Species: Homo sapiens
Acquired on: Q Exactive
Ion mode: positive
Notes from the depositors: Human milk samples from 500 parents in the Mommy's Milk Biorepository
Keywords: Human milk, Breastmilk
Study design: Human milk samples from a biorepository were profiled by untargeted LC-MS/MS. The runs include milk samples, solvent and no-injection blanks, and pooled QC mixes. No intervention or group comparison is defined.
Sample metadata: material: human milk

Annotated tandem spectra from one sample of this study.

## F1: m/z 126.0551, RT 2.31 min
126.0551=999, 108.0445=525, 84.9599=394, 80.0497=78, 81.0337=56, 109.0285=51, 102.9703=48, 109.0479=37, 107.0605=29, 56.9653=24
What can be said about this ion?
Ion C6H8NO2+, likely [M+H]+ of C6H7NO2; structure open.
Ranked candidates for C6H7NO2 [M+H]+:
0.11 4-aminobenzene-1,3-diol, Nc1ccc(O)cc1O
0.11 4-Aminocatechol, Nc1ccc(O)c(O)c1
0.07 3-aminobenzene-1,2-diol, Nc1cccc(O)c1O
0.05 2-aminobenzene-1,3-diol, Nc1c(O)cccc1O
0.04 aminohydroquinone, Nc1cc(O)ccc1O
0.62 something else
Annotated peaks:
80.0497 C5H6N+ (loss of CH2O2)
81.0337 C5H5O+ (loss of CH3NO)
108.0445 C6H6NO+ (loss of H2O)
109.0285 C6H5O2+ (loss of NH3)
126.0551 precursor

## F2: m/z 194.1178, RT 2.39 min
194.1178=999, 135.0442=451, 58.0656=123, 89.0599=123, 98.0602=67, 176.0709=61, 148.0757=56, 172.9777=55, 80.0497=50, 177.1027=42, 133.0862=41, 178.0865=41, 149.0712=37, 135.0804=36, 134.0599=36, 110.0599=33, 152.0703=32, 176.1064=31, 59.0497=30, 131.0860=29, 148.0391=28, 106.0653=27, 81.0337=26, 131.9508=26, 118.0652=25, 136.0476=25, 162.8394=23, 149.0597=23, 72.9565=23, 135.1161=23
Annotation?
Ion formula C11H16NO2+; adduct and structure open.
Ranked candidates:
0.22 (3-carboxyphenyl)methyl-trimethylazanium, C[N+](C)(C)Cc1cccc(C(=O)O)c1 as [M]+
0.15 (4-carboxyphenyl)methyl-trimethylazanium, C[N+](C)(C)Cc1ccc(C(=O)O)cc1 as [M]+
0.08 1,3-Benzodioxolylbutanamine, CCC(N)Cc1ccc2c(c1)OCO2 as [M+H]+
0.03 C[N+](C)(C)Cc1ccc2c(c1)OCO2 as [M]+ (in silico)
0.52 something else
Annotated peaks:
58.0656 C3H8N+
59.0497 C3H7O+
80.0497 C5H6N+
81.0337 C5H5O+
98.0602 C5H8NO+ (loss of C6H8O)
106.0653 C7H8N+ (loss of C4H8O2)
110.0599 C6H8NO+ (loss of C5H8O)
118.0652 C8H8N+ (loss of C3H8O2)
131.0860 C10H11+ (loss of CH5NO2)
134.0599 C8H8NO+ (loss of C3H8O)
135.0442 C8H7O2+ (loss of C3H9N)
135.0804 C9H11O+ (loss of C2H5NO)
135.1161 C10H15+ (loss of CHNO2)
148.0757 C9H10NO+ (loss of C2H6O)
149.0597 C9H9O2+ (loss of C2H7N)
152.0703 C8H10NO2+ (loss of C3H6)
176.1064 C11H14NO+ (loss of H2O)
178.0865 C10H12NO2+ (loss of CH4)
194.1178 precursor

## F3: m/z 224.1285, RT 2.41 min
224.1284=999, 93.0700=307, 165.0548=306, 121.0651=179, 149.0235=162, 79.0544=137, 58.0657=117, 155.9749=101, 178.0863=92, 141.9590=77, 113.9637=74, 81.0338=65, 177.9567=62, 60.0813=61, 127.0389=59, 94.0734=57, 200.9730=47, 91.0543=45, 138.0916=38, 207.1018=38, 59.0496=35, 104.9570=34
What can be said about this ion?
Ion formula C12H18NO3+; adduct and structure open.
Annotated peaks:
58.0657 C3H8N+
59.0496 C3H7O+
60.0813 C3H10N+
79.0544 C6H7+
81.0338 C5H5O+
91.0543 C7H7+
93.0700 C7H9+
121.0651 C8H9O+
127.0389 C6H7O3+ (loss of C6H11N)
138.0916 C8H12NO+ (loss of C4H6O2)
165.0548 C9H9O3+ (loss of C3H9N)
178.0863 C10H12NO2+ (loss of C2H6O)
207.1018 C12H15O3+ (loss of NH3)
224.1284 precursor
